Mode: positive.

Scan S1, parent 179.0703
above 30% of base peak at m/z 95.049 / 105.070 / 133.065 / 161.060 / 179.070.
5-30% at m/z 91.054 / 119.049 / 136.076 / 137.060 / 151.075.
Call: Likely formula C10H10O3 ([M+H]+, ion C10H11O3+). Observed at 2.5 min.
Annotated peaks: 179.070: C10H11O3+ (precursor); 161.060: C10H9O2+ loss of H2O; 151.075: C9H11O2+ loss of CO; 137.060: C8H9O2+ loss of C2H2O; 133.065: C9H9O+ loss of CH2O2; 119.049: C8H7O+ loss of C2H4O2; 105.070: C8H9+ loss of C2H2O3; 95.049: C6H7O+ loss of C4H4O2; 91.054: C7H7+ loss of C3H4O3

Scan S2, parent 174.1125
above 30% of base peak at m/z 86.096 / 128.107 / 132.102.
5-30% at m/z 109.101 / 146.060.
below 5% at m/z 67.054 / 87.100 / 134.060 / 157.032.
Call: Putatively N-acetyl-l-leucine (C8H15NO3, [M+H]+): CC(=O)NC(CC(C)C)C(=O)O Stereochemistry is not determined. Observed at 2.5 min.
Annotated peaks: 132.102: C6H14NO2+ loss of C2H2O; 128.107: C7H14NO+ loss of CH2O2; 86.096: C5H12N+ loss of C3H4O3

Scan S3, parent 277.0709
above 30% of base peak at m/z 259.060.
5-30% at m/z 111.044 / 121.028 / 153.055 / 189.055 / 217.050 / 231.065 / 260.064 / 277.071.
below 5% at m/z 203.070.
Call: Likely formula C14H12O6 ([M+H]+, ion C14H13O6+). Observed at 2.5 min.
Annotated peaks: 277.071: C14H13O6+ (precursor); 259.060: C14H11O5+ loss of H2O; 231.065: C13H11O4+ loss of CH2O2; 217.050: C12H9O4+ loss of C2H4O2; 203.070: C12H11O3+ loss of C2H2O3; 189.055: C11H9O3+ loss of C3H4O3; 153.055: C8H9O3+; 121.028: C7H5O2+; 111.044: C6H7O2+

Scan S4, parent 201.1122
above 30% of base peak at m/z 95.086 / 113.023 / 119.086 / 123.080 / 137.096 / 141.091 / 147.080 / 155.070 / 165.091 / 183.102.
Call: The ion is C10H17O4+. Observed at 2.6 min.
Annotated peaks: 183.102: C10H15O3+ loss of H2O; 165.091: C10H13O2+ loss of 2 H2O; 155.070: C8H11O3+ loss of C2H6O; 147.080: C10H11O+ loss of 3 H2O; 141.091: C8H13O2+ loss of C2H4O2; 137.096: C9H13O+ loss of CH2O2 + H2O; 123.080: C8H11O+ loss of C2H6O3; 119.086: C9H11+ loss of CH6O4; 113.023: C5H5O3+ loss of C5H12O; 95.086: C7H11+

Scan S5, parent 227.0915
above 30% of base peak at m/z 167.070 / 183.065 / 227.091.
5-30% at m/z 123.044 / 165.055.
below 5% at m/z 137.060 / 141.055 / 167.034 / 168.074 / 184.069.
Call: The ion is C11H15O5+. Observed at 2.6 min.
Annotated peaks: 227.091: C11H15O5+ (precursor); 183.065: C9H11O4+ loss of C2H4O; 167.070: C9H11O3+ loss of C2H4O2; 165.055: C9H9O3+ loss of C2H6O2; 123.044: C7H7O2+

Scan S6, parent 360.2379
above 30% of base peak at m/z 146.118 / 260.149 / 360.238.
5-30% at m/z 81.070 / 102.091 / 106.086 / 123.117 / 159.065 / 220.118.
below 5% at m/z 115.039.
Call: Likely formula C18H33NO6 ([M+H]+, ion C18H34NO6+). Observed at 2.6 min.
Chance of each structure for C18H33NO6 [M+H]+: 0.13 COC(=O)CCC(=O)OCCOCCN1C(C)(C)CC(O)CC1(C)C (in silico); 0.07 COC(=O)CCC(=O)OC1CC(C)(C)N(OCC(C)(C)O)C(C)(C)C1; 0.80 something else
Annotated peaks: 360.238: C18H34NO6+ (precursor); 260.149: C12H22NO5+; 220.118: C9H18NO5+; 159.065: C7H11O4+; 146.118: C7H16NO2+; 123.117: C9H15+; 115.039: C5H7O3+; 106.086: C4H12NO2+; 102.091: C5H12NO+; 81.070: C6H9+

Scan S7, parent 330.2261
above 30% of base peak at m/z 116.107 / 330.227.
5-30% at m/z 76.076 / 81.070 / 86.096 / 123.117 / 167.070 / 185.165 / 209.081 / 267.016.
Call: Likely formula C17H31NO5 ([M+H]+, ion C17H32NO5+). Likely class: Fatty Acyls. Observed at 2.6 min.
Chance of each structure for C17H31NO5 [M+H]+: 0.09 COCCN1C(C)(C)CC(OC(=O)CCCC(=O)O)CC1(C)C (in silico); 0.06 COCCN1C(C)(C)CC(OC(=O)CCC(=O)OC)CC1(C)C (in silico); 0.85 something else
Annotated peaks: 330.227: C17H32NO5+ (precursor); 167.070: C9H11O3+; 123.117: C9H15+; 116.107: C6H14NO+; 86.096: C5H12N+; 81.070: C6H9+; 76.076: C3H10NO+

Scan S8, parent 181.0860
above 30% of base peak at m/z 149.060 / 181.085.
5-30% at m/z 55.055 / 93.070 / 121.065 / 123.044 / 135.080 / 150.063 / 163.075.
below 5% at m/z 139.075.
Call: The ion is C10H13O3+. Observed at 2.6 min.
Annotated peaks: 181.085: C10H13O3+ (precursor); 163.075: C10H11O2+ loss of H2O; 149.060: C9H9O2+ loss of CH4O; 139.075: C8H11O2+ loss of C2H2O; 135.080: C9H11O+ loss of CH2O2; 123.044: C7H7O2+ loss of C3H6O; 121.065: C8H9O+ loss of C2H4O2; 93.070: C7H9+ loss of C3H4O3; 55.055: C4H7+

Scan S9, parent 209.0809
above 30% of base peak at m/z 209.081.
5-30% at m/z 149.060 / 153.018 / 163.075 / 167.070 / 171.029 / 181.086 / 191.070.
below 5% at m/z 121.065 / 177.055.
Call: The ion is C11H13O4+. Observed at 2.7 min.
Annotated peaks: 209.081: C11H13O4+ (precursor); 191.070: C11H11O3+ loss of H2O; 181.086: C10H13O3+ loss of CO; 177.055: C10H9O3+ loss of CH4O; 167.070: C9H11O3+ loss of C2H2O; 163.075: C10H11O2+ loss of CH2O2; 153.018: C7H5O4+ loss of C4H8; 149.060: C9H9O2+ loss of C2H4O2; 121.065: C8H9O+ loss of C3H4O3

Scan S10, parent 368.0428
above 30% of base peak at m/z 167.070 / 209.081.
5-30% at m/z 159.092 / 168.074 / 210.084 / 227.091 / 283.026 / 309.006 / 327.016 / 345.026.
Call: Unknown. Observed at 2.7 min.

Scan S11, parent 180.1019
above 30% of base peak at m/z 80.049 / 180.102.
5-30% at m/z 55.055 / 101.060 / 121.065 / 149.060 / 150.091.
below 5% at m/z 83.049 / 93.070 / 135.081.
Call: The ion is C10H14NO2+. Observed at 2.7 min.
Annotated peaks: 180.102: C10H14NO2+ (precursor); 150.091: C9H12NO+ loss of CH2O; 149.060: C9H9O2+ loss of CH5N; 135.081: C9H11O+ loss of CH3NO; 121.065: C8H9O+ loss of C2H5NO; 101.060: C5H9O2+ loss of C5H5N; 93.070: C7H9+ loss of C3H5NO2; 83.049: C5H7O+ loss of C5H7NO; 80.049: C5H6N+; 55.055: C4H7+

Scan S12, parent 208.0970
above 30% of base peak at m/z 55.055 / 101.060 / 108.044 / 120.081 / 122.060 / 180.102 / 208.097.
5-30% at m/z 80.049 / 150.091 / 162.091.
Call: The ion is C11H14NO3+. Observed at 2.7 min.
Chance of each structure: 0.06 5-[2-formyl-5-(hydroxymethyl)pyrrol-1-yl]pentanoic acid, O=Cc1ccc(CO)n1CCCCC(=O)O as [M+H-H2O]+ (in silico); 0.06 CC(C)C1C(=O)OCc2ccc(C=O)n21 as [M+H]+; 0.03 CC(CC(=O)O)Cn1c(C=O)ccc1CO as [M+H-H2O]+ (in silico); 0.85 something else
Annotated peaks: 208.097: C11H14NO3+ (precursor); 180.102: C10H14NO2+ loss of CO; 162.091: C10H12NO+ loss of CH2O2; 150.091: C9H12NO+ loss of C2H2O2; 122.060: C7H8NO+ loss of C4H6O2; 120.081: C8H10N+ loss of C3H4O3; 108.044: C6H6NO+; 101.060: C5H9O2+; 80.049: C5H6N+; 55.055: C4H7+

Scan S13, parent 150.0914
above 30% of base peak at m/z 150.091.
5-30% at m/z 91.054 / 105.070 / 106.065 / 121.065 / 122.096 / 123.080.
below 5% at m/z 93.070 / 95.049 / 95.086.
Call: The ion is C9H12NO+. Possibly an in-source product of S11. Observed at 2.7 min.
Annotated peaks: 150.091: C9H12NO+ (precursor); 123.080: C8H11O+ loss of HCN; 122.096: C8H12N+ loss of CO; 121.065: C8H9O+ loss of CH3N; 106.065: C7H8N+ loss of C2H4O; 105.070: C8H9+ loss of CH3NO; 95.086: C7H11+ loss of C2HNO; 95.049: C6H7O+ loss of C3H5N; 93.070: C7H9+ loss of C2H3NO; 91.054: C7H7+ loss of C2H5NO

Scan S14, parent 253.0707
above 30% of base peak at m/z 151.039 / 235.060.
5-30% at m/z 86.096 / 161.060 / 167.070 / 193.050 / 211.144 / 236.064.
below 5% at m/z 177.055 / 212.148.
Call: Formula C12H12O6 ([M+H]+), rings plus double bonds: 7. No structure assigned. Observed at 2.8 min.
Annotated peaks: 235.060: C12H11O5+ loss of H2O; 193.050: C10H9O4+ loss of C2H4O2; 167.070: C9H11O3+ loss of C3H2O3; 161.060: C10H9O2+ loss of C2H4O4; 151.039: C8H7O3+

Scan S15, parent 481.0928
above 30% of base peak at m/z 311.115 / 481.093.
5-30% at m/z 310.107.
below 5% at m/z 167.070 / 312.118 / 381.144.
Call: No confident match or formula. Observed at 2.9 min.

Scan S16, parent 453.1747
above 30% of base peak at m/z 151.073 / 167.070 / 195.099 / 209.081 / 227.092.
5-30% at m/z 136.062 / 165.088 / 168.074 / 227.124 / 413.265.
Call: No confident match or formula. Observed at 2.9 min.

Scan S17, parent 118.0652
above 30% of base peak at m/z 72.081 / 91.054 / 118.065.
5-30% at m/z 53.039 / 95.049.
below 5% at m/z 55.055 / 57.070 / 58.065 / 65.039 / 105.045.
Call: The ion is C8H8N+. Observed at 2.9 min.
Annotated peaks: 118.065: C8H8N+ (precursor); 91.054: C7H7+ loss of HCN; 65.039: C5H5+ loss of C3H3N; 53.039: C4H5+ loss of C4H3N

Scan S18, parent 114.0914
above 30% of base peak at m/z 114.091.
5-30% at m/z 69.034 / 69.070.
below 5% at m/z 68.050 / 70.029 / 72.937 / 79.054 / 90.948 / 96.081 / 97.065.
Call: The ion is C6H12NO+. Observed at 2.9 min.
Annotated peaks: 114.091: C6H12NO+ (precursor); 97.065: C6H9O+ loss of NH3; 96.081: C6H10N+ loss of H2O; 79.054: C6H7+ loss of H2O + NH3; 70.029: C3H4NO+ loss of C3H8; 69.070: C5H9+ loss of CH3NO; 69.034: C4H5O+ loss of C2H7N; 68.050: C4H6N+ loss of C2H6O

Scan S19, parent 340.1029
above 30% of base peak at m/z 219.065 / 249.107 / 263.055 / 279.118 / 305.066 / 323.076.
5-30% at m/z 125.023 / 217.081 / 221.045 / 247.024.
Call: Likely formula C15H14O8 ([M+NH4]+, ion C15H18NO8+). Observed at 3.0 min.
Annotated peaks: 323.076: C15H15O8+ loss of NH3; 305.066: C15H13O7+ loss of H2O + NH3; 263.055: C13H11O6+ loss of C2H7NO2; 247.024: C12H7O6+ loss of C3H11NO2; 221.045: C11H9O5+; 219.065: C12H11O4+; 125.023: C6H5O3+

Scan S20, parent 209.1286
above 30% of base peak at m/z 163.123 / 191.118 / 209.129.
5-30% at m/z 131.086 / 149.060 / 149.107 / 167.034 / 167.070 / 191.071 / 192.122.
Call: The ion is C11H17N2O2+. Observed at 3.0 min.
Annotated peaks: 209.129: C11H17N2O2+ (precursor); 191.118: C11H15N2O+ loss of H2O; 163.123: C10H15N2+ loss of CH2O2; 149.107: C9H13N2+ loss of C2H4O2; 149.060: C9H9O2+ loss of C2H8N2; 131.086: C10H11+ loss of CH6N2O2

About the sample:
Organism or sample type: Alternaria
MS platform: Q Exactive
Preparation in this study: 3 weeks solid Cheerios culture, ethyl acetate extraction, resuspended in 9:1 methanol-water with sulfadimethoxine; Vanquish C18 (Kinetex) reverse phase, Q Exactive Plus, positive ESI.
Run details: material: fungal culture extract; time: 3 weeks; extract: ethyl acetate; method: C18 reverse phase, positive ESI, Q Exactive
Project: Chemical and Genetic Fungal Diversity
MassIVE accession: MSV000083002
